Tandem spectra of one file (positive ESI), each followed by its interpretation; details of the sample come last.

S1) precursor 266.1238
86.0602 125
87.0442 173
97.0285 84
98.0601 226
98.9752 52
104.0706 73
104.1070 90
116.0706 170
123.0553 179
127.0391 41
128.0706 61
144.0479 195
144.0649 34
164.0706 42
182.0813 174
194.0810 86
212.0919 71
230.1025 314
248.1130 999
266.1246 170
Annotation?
Main product ions: 248.1130 C10H18NO6+, 230.1025 C10H16NO5+, 98.0601 C5H8NO+. C10H20NO7+; most likely C10H19NO7 as [M+H]+. No structure assigned. Confidence 0.97. Observed at 0.4 min.
Chance of each structure for C10H19NO7 [M+H]+: 1-[(3-carboxypropyl)amino]-1-deoxy-fructofuranose, O=C(O)CCCNCC1(O)OC(CO)C(O)C1O (30%); O=C(O)CCCNCC1(O)OCC(O)C(O)C1O (9%); O=C(O)CCCNC1C(O)OC(CO)C(O)C1O (6%); O=C(O)CCCNCC(=O)C(O)C(O)C(O)CO (4%); O=C(O)CCCNCC1OC(O)(CO)C(O)C1O (3%); not listed (48%)

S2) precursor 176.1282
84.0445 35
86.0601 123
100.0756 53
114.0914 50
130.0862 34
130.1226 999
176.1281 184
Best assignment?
Peaks explained: 130.1226 C7H16NO+, 100.0756 C5H10NO+, 86.0601 C4H8NO+. C8H18NO3+; most likely C8H17NO3 as [M+H]+. No structure assigned. Confidence 1.00. Observed at 0.4 min.
Chance of each structure for C8H17NO3 [M+H]+: 2-(2-hydroxyethylamino)-4-methylpentanoic acid, CC(C)CC(NCCO)C(=O)O (10%); 2-(1-hydroxypropan-2-ylamino)-3-methylbutanoic acid, CC(CO)NC(C(=O)O)C(C)C (10%); not listed (80%)

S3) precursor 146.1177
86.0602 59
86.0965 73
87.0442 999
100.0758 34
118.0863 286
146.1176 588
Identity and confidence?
Peaks explained: 118.0863 C5H12NO2+, 87.0442 C4H7O2+, 86.0965 C5H12N+. The ion is C7H16NO2+. Confidence 1.00. Observed at 0.4 min.

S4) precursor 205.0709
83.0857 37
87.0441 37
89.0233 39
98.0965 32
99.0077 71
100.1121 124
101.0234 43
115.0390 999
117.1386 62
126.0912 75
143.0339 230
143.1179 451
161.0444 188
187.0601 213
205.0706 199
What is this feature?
Assigned ions: 187.0601 C8H11O5+, 161.0444 C6H9O5+, 143.0339 C6H7O4+, 115.0390 C5H7O3+. The ion is C8H13O6+. Confidence 1.00. Observed at 0.4 min.
Chance of each structure: bis(2-hydroxyethyl) 2-hydroxybutanedioate, O=C(CC(O)C(=O)OCCO)OCCO as [M+H-H2O]+ (7%); bis(2-hydroxyethyl) 2-methylidenepropanedioate, C=C(C(=O)OCCO)C(=O)OCCO as [M+H]+ (4%); bis(2-hydroxyethyl) (E)-but-2-enedioate, O=C(C=CC(=O)OCCO)OCCO as [M+H]+ (4%); not listed (85%)

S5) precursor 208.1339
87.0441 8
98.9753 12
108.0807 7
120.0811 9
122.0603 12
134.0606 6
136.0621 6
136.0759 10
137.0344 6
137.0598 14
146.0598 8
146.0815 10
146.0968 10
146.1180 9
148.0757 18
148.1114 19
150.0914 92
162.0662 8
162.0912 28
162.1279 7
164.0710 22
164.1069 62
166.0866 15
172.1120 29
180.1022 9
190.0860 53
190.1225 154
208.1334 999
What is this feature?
Main product ions: 190.1225 C12H16NO+, 172.1120 C12H14N+, 164.1069 C10H14NO+, 164.0710 C9H10NO2+, 162.0912 C10H12NO+, 150.0914 C9H12NO+. The ion is C12H18NO2+. Confidence 0.92. Observed at 0.4 min.

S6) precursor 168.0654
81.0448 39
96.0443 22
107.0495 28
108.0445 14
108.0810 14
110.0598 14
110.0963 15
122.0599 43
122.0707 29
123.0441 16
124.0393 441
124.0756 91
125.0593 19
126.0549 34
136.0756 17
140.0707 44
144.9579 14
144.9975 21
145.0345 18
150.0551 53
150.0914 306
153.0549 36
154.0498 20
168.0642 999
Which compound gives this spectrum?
Peaks explained: 150.0551 C8H8NO2+, 124.0756 C7H10NO+, 124.0393 C6H6NO2+. The ion is C8H10NO3+. May be an in-source fragment. Confidence 0.99. Observed at 0.4 min.

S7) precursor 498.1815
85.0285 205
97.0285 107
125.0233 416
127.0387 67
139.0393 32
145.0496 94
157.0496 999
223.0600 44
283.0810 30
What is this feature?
Fragment formulas: 157.0496 C7H9O4+, 97.0285 C5H5O2+, 85.0285 C4H5O2+. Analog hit: Orcinol gentiobioside | Cc1cc(O)cc(OC2OC(COC3OC(CO)C(O)C(O)C3O)C(O)C(O)C2O)c1 | [M+NH4]+ | delta +31.9898 | +O2. That gives C19H28O14 ([M+NH4]+). The formula is firmer than the structure. Observed at 0.5 min.

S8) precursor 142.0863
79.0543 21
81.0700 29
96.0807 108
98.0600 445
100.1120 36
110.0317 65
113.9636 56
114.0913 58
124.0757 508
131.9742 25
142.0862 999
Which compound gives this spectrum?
Peaks explained: 124.0757 C7H10NO+, 98.0600 C5H8NO+, 96.0807 C6H10N+. The ion is C7H12NO2+. Confidence 1.00. Observed at 0.5 min.

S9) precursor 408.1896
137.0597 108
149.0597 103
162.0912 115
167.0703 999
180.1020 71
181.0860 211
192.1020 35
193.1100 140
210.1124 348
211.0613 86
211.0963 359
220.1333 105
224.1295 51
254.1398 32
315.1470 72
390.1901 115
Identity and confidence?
Unassigned. Observed at 0.5 min.

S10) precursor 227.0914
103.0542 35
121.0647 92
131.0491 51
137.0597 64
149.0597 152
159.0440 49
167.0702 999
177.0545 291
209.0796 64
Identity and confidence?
C11H15O5+; most likely C11H14O5 as [M+H]+. No structure assigned. Confidence 0.98. Observed at 0.5 min.

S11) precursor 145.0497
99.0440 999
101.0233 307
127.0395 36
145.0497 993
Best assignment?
Main product ions: 101.0233 C4H5O3+, 99.0440 C5H7O2+. The ion is C6H9O4+. Confidence 1.00. Observed at 0.5 min.

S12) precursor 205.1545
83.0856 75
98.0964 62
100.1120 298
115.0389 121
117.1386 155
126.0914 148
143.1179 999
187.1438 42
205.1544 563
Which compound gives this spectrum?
The ion is C9H21N2O3+. Confidence 1.00. Observed at 0.5 min.

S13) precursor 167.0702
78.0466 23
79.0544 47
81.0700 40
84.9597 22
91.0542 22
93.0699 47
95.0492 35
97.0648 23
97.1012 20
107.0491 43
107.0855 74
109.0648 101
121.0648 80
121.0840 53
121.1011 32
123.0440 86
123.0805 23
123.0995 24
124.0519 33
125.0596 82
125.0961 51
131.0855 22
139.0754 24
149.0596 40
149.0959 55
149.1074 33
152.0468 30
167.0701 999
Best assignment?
Assigned ions: 125.0596 C7H9O2+, 123.0440 C7H7O2+, 109.0648 C7H9O+. The ion is C9H11O3+. Confidence 1.00. Observed at 0.5 min.

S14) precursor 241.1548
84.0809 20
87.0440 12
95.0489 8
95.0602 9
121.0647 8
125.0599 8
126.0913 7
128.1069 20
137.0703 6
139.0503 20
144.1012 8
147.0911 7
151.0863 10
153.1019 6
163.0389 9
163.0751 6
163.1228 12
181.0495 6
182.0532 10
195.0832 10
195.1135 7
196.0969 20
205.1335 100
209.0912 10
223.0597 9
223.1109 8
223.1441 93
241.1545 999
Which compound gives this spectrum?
Main product ions: 223.1441 C12H19N2O2+, 205.1335 C12H17N2O+, 196.0969 C10H14NO3+. C12H21N2O3+; most likely C12H20N2O3 as [M+H]+. No structure assigned. Confidence 0.83. Observed at 0.5 min.
Chance of each structure for C12H20N2O3 [M+H]+: Neohydroxyaspergillic Acid, CC(C)Cc1ncc(C(O)C(C)C)n(O)c1=O (7%); CC(C)Cc1ncc(C(C)(O)C(C)O)[nH]c1=O (in silico) (4%); not listed (89%)

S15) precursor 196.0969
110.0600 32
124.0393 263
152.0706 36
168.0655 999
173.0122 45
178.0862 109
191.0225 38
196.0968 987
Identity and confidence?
The ion is C10H14NO3+. Confidence 1.00. Observed at 0.5 min.

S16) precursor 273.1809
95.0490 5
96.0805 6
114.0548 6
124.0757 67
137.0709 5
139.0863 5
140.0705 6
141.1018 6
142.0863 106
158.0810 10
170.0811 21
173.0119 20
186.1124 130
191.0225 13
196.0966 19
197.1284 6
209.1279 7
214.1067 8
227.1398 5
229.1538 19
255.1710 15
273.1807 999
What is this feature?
Fragments: 186.1124 C9H16NO3+, 142.0863 C7H12NO2+. The ion is C13H25N2O4+. Confidence 0.99. Observed at 0.5 min.

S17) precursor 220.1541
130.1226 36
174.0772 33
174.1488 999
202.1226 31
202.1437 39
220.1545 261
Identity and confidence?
C10H22NO4+; most likely C10H21NO4 as [M+H]+. No structure assigned. Likely class: Carboxylic acids and derivatives. Confidence 1.00. Observed at 0.5 min.
Chance of each structure for C10H21NO4 [M+H]+: CC(C)CC(C(=O)O)N(CCO)CCO (in silico) (14%); CCC(C)C(C(=O)O)N(CCO)CCO (in silico) (5%); not listed (81%)

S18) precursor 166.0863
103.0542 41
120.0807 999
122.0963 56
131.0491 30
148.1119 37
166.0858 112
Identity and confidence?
Fragments: 131.0491 C9H7O+, 120.0807 C8H10N+, 103.0542 C8H7+. C9H11NO2, seen as [M+H]+. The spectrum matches Phenylalanine, NC(Cc1ccccc1)C(=O)O (MSI level 2). Stereochemistry is not determined. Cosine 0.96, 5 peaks. Observed at 0.5 min.

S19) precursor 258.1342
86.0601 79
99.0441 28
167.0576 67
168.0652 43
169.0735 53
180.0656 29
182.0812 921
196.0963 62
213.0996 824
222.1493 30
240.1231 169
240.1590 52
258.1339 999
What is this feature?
C12H20NO5+; most likely C12H19NO5 as [M+H]+. No structure assigned. Confidence 0.98. Observed at 0.5 min.

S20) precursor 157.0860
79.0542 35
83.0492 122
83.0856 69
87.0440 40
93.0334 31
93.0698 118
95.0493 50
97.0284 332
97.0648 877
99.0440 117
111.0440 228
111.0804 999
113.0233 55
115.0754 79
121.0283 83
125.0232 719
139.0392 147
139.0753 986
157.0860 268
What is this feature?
Assigned ions: 139.0753 C8H11O2+, 111.0804 C7H11O+. The ion is C8H13O3+. Confidence 1.00. Observed at 0.5 min.

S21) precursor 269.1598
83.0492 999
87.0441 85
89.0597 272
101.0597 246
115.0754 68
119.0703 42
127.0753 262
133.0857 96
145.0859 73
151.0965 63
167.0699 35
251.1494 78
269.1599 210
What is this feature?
Assigned ions: 127.0753 C7H11O2+, 89.0597 C4H9O2+, 83.0492 C5H7O+. C11H25O7+; most likely C11H24O7 as [M+H]+. No structure assigned. Likely class: Organooxygen compounds. Confidence 1.00. Observed at 0.6 min.
Chance of each structure for C11H24O7 [M+H]+: OCCOCCOCCOCC(CO)(CO)CO (14%); OCCOCC(CO)(COCCO)COCCO (3%); OCCOCCC(O)C(O)(CO)CCOCCO (3%); not listed (80%)

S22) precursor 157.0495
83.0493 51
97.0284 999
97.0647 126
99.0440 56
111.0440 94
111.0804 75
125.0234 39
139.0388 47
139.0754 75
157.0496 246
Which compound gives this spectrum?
Main product ions: 111.0440 C6H7O2+, 99.0440 C5H7O2+, 97.0284 C5H5O2+, 83.0493 C5H7O+. C7H9O4+; most likely C7H8O4 as [M+H]+. No structure assigned. Confidence 0.87. Observed at 0.6 min.

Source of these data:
Species named by the depositors: Homo sapiens
Acquired on: Q Exactive
Setting: house
Extract: ethanol
Material: surface swab
Dataset: Homechem LCMS data
Keywords: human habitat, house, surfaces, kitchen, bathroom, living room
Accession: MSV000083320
